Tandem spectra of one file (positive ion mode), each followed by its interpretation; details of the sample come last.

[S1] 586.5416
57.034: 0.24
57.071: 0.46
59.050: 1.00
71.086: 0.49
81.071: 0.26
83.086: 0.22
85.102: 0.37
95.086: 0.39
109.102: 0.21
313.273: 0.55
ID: Main product ions: 71.086 C5H11+, 59.050 C3H7O+, 57.071 C4H9+. [M+NH4]+ of DG 16:0_16:0, C35H68O5 (rule-based lipid annotation). Elutes at 3778 s.

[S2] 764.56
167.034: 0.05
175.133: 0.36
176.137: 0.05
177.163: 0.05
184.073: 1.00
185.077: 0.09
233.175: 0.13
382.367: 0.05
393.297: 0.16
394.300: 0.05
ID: Main product ions: 184.073 C5H15NO4P+, 167.034 C8H7O4+. Level 3: PC O-36:6 | C44H78NO7P | [M+H]+. Elutes at 3588 s.

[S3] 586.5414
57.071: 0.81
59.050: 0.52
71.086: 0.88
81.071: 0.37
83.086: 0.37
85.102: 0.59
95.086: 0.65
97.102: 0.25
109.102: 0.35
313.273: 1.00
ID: Fragment formulas: 71.086 C5H11+, 57.071 C4H9+. Level 3: DG 16:0_16:0 | C35H68O5 | [M+NH4]+. Branching and the place of the chain on the backbone are not determined. Elutes at 3767 s.

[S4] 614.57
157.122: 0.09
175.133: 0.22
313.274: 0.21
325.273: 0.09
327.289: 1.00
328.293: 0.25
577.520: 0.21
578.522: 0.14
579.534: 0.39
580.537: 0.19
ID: Lipid: DG 17:0_17:0 (C37H72O5, [M+NH4]+). Elutes at 3733 s.

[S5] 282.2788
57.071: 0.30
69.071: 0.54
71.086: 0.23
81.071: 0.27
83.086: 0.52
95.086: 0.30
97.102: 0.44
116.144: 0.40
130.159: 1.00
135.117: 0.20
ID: Fragment formulas: 130.159 C8H20N+, 97.102 C7H13+, 83.086 C6H11+, 69.071 C5H9+. Formula C18H35NO ([M+H]+), rings plus double bonds: 2. No structure assigned. Elutes at 4068 s.

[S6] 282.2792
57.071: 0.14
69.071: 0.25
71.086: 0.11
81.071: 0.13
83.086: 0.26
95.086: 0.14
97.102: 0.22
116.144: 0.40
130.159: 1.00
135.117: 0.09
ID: Fragment formulas: 130.159 C8H20N+, 116.144 C7H18N+, 97.102 C7H13+, 83.086 C6H11+, 69.071 C5H9+, 57.071 C4H9+. Level 4: C18H35NO | [M+H]+. Elutes at 4079 s.

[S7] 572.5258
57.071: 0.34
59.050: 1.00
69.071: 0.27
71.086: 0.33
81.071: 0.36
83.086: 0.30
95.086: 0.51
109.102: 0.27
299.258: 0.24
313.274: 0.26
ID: Peaks explained: 95.086 C7H11+, 59.050 C3H7O+. diacylglycerol; DG 15:0_16:0; C34H66O5; [M+NH4]+. Elutes at 3546 s.

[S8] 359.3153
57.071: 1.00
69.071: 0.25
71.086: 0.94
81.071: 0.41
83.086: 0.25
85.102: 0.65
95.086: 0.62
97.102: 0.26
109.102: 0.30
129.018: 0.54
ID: Assigned ions: 95.086 C7H11+, 85.102 C6H13+, 71.086 C5H11+, 57.071 C4H9+. MG 18:0, C21H42O4, [M+H]+ (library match). Belongs to monoacylglycerol. Elutes at 4068 s.

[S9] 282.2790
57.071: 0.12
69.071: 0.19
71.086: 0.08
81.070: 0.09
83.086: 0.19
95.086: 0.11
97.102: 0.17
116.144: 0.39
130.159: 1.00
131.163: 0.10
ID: Fragments: 130.159 C8H20N+, 116.144 C7H18N+, 83.086 C6H11+. C18H36NO+ fits the precursor and fragments; [M+H]+ of C18H35NO. Structure not assigned. Elutes at 3868 s.

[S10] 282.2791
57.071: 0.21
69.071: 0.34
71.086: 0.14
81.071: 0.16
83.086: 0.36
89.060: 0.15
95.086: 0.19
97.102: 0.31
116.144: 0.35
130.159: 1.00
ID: Assigned ions: 130.159 C8H20N+, 83.086 C6H11+. Formula only (level 4): C18H35NO, [M+H]+. Elutes at 3880 s.

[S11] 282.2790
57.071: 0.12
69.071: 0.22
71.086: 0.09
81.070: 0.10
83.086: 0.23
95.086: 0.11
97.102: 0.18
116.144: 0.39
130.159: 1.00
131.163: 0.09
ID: Assigned ions: 130.159 C8H20N+, 116.144 C7H18N+, 83.086 C6H11+. Formula only (level 4): C18H35NO, [M+H]+. Elutes at 3972 s.

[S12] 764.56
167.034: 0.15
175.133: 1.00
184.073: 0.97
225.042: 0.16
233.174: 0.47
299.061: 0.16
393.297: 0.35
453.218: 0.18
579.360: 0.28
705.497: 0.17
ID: Fragments: 184.073 C5H15NO4P+, 167.034 C8H7O4+. Level 3: PC O-36:6 | C44H78NO7P | [M+H]+. Elutes at 3794 s.

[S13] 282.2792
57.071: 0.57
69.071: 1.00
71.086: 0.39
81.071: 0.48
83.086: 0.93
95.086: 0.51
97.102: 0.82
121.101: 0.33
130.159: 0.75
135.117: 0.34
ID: Assigned ions: 97.102 C7H13+, 83.086 C6H11+, 69.071 C5H9+, 57.071 C4H9+. C18H35NO, seen as [M+H]+: FA 18:1 amide. Class: fatty acid amide. Elutes at 4025 s.

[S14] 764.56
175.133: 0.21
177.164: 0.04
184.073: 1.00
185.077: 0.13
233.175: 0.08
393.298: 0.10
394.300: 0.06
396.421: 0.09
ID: Fragment formulas: 396.421 C26H54NO+, 184.073 C5H15NO4P+. [M+H]+ of PC O-36:6, C44H78NO7P (rule-based lipid annotation). Elutes at 3539 s.

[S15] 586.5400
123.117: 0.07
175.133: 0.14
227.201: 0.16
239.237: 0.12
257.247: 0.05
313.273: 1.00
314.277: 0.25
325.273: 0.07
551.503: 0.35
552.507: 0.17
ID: Assigned ions: 227.201 C14H27O2+, 123.117 C9H15+. Lipid: DG 16:0_16:0 (C35H68O5, [M+NH4]+). Elutes at 3788 s.

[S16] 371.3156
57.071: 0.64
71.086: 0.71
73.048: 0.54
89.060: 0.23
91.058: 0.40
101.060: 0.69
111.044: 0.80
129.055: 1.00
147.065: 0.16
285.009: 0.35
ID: Peaks explained: 129.055 C6H9O3+, 111.044 C6H7O2+, 71.086 C5H11+. C22H42O4, [M+H]+: Di(2-ethylhexyl) adipate or an isomer (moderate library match). O(CC(CC)CCCC)C(=O)CCCCC(=O)OCC(CC)CCCC. Compound class: Fatty Acyls. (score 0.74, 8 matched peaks). Elutes at 3544 s.

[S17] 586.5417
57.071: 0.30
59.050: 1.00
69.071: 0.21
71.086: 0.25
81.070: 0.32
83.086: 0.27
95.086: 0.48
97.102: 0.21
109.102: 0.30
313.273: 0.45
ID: Fragments: 95.086 C7H11+, 59.050 C3H7O+. Lipid: DG 16:0_16:0 (C35H68O5, [M+NH4]+). Elutes at 3561 s.

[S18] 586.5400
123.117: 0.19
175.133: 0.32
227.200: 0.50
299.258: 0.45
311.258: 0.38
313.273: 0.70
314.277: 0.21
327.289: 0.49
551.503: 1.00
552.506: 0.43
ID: DG 32:0, C35H68O5, [M+NH4]+; diacylglycerol by its class-specific fragments. Elutes at 3658 s.

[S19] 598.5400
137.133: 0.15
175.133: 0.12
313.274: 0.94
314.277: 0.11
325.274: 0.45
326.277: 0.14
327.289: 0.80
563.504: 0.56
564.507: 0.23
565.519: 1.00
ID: Lipid: DG 33:1 (C36H68O5, [M+NH4]+). Elutes at 3638 s.

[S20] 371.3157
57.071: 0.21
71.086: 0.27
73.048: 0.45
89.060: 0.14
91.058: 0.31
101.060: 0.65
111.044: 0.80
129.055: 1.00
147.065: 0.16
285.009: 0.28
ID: Fragments: 129.055 C6H9O3+, 111.044 C6H7O2+. Level 3: C22H42O4 | [M+H]+ | Di(2-ethylhexyl) adipate or isomer | CCCCC(CC)COC(=O)CCCCC(=O)OCC(CC)CCCC. (Lipids and lipid-like molecules > Fatty Acyls). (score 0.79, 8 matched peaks). Elutes at 4071 s.

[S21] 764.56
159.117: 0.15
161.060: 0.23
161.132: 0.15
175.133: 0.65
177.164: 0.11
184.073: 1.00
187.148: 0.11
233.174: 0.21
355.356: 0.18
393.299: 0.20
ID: [M+H]+ of PC O-36:6, C44H78NO7P (rule-based lipid annotation). Elutes at 3645 s.

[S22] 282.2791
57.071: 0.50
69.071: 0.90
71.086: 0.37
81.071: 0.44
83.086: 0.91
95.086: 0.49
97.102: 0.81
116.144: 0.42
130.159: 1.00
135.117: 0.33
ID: Main product ions: 130.159 C8H20N+, 83.086 C6H11+. Ion C18H36NO+; neutral C18H35NO, RDBE 2; structure open. Elutes at 4004 s.

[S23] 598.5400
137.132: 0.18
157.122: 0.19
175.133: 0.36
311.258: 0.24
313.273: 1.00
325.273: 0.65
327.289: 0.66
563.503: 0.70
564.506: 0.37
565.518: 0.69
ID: Fragment formulas: 157.122 C9H17O2+, 137.132 C10H17+. Lipid: DG 33:1 (C36H68O5, [M+NH4]+). Elutes at 3680 s.

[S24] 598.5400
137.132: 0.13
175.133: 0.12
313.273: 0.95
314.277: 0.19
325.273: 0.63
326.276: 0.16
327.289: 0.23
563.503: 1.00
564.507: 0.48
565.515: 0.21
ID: DG 16:0_17:1, C36H68O5, [M+NH4]+; diacylglycerol by its class-specific fragments. Elutes at 3573 s.

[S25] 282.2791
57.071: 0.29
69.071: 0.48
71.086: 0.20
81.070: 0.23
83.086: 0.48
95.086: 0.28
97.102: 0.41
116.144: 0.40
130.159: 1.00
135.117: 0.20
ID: Assigned ions: 130.159 C8H20N+, 83.086 C6H11+, 69.071 C5H9+. Formula only (level 4): C18H35NO, [M+H]+. Elutes at 4036 s.

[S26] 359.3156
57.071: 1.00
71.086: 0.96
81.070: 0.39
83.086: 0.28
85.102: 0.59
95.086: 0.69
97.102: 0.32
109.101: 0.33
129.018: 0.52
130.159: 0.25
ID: Main product ions: 109.101 C8H13+, 95.086 C7H11+, 85.102 C6H13+, 81.070 C6H9+, 71.086 C5H11+, 57.071 C4H9+. Lipid MG 18:0 (C21H42O4, [M+H]+), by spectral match. Belongs to monoacylglycerol. Elutes at 4022 s.

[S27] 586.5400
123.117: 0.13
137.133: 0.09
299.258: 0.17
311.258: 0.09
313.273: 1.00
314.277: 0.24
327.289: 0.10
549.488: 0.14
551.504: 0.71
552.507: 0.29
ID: Fragment formulas: 137.133 C10H17+, 123.117 C9H15+. Head-group and chain ions give diacylglycerol: DG 16:0_16:0, C35H68O5, [M+NH4]+. Elutes at 3540 s.

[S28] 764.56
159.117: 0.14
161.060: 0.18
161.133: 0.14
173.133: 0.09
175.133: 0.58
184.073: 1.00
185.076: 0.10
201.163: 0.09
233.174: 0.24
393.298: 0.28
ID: Fragment formulas: 184.073 C5H15NO4P+, 161.133 C12H17+, 161.060 C10H9O2+, 159.117 C12H15+. Lipid: PC O-36:6 (C44H78NO7P, [M+H]+). Elutes at 3656 s.

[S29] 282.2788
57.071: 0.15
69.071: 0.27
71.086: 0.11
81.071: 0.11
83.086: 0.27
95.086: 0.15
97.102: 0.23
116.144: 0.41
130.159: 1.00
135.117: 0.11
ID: Fragments: 130.159 C8H20N+, 116.144 C7H18N+, 97.102 C7H13+, 95.086 C7H11+, 83.086 C6H11+, 69.071 C5H9+. Best formula C18H35NO as [M+H]+; not identified further. Elutes at 4015 s.

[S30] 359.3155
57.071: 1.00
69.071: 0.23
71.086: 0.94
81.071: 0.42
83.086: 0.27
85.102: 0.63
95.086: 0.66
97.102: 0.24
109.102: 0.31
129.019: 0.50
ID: Fragments: 95.086 C7H11+, 71.086 C5H11+, 57.071 C4H9+. MG 18:0, C21H42O4, [M+H]+ (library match). Belongs to monoacylglycerol. Elutes at 4080 s.

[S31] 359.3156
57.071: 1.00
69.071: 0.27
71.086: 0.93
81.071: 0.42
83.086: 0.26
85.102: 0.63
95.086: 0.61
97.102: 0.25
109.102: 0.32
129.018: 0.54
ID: Peaks explained: 71.086 C5H11+, 57.071 C4H9+. Lipid MG 18:0 (C21H42O4, [M+H]+), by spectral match. Elutes at 4044 s.

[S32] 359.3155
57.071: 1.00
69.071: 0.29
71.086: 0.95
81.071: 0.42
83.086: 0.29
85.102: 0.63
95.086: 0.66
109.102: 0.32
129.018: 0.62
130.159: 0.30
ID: Peaks explained: 109.102 C8H13+, 95.086 C7H11+, 85.102 C6H13+, 81.071 C6H9+, 71.086 C5H11+, 57.071 C4H9+. Lipid MG 18:0 (C21H42O4, [M+H]+), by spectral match. Branching and the place of the chain on the backbone are not determined. (monoacylglycerol). Elutes at 4033 s.

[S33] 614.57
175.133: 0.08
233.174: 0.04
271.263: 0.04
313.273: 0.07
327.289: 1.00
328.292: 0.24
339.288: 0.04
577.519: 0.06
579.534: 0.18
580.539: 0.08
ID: diacylglycerol; DG 17:0_17:0; C37H72O5; [M+NH4]+. Elutes at 3722 s.

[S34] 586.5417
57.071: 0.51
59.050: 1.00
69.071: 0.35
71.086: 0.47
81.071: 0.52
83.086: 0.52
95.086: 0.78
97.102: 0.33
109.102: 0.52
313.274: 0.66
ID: Fragment formulas: 109.102 C8H13+, 95.086 C7H11+, 59.050 C3H7O+. Level 3: DG 16:0_16:0 | C35H68O5 | [M+NH4]+. Elutes at 3551 s.

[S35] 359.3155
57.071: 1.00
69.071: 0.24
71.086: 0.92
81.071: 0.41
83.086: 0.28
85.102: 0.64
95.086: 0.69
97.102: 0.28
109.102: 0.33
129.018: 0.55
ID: Assigned ions: 109.102 C8H13+, 95.086 C7H11+, 85.102 C6H13+, 81.071 C6H9+, 71.086 C5H11+, 57.071 C4H9+. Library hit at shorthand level: MG 18:0 | C21H42O4 | [M+H]+. Class: monoacylglycerol. Elutes at 4056 s.

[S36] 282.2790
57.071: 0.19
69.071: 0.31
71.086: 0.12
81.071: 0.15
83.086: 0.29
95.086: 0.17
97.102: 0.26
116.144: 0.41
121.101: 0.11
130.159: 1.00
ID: Main product ions: 130.159 C8H20N+, 116.144 C7H18N+, 83.086 C6H11+, 69.071 C5H9+. Ion C18H36NO+; neutral C18H35NO, RDBE 2; structure open. Elutes at 4057 s.

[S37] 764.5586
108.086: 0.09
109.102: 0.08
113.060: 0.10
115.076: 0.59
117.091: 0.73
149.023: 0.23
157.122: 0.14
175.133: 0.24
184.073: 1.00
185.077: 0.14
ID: Main product ions: 184.073 C5H15NO4P+, 117.091 C6H13O2+, 115.076 C6H11O2+. [M+H]+ of PC O-36:6, C44H78NO7P (rule-based lipid annotation). Elutes at 3623 s.

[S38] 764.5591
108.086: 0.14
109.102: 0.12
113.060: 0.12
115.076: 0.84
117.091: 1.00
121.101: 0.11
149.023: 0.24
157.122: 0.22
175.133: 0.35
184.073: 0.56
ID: Fragment formulas: 117.091 C6H13O2+, 115.076 C6H11O2+. Lipid: PC O-36:6 (C44H78NO7P, [M+H]+). Elutes at 3667 s.

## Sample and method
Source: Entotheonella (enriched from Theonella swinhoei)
Instrument: Q Exactive
Project: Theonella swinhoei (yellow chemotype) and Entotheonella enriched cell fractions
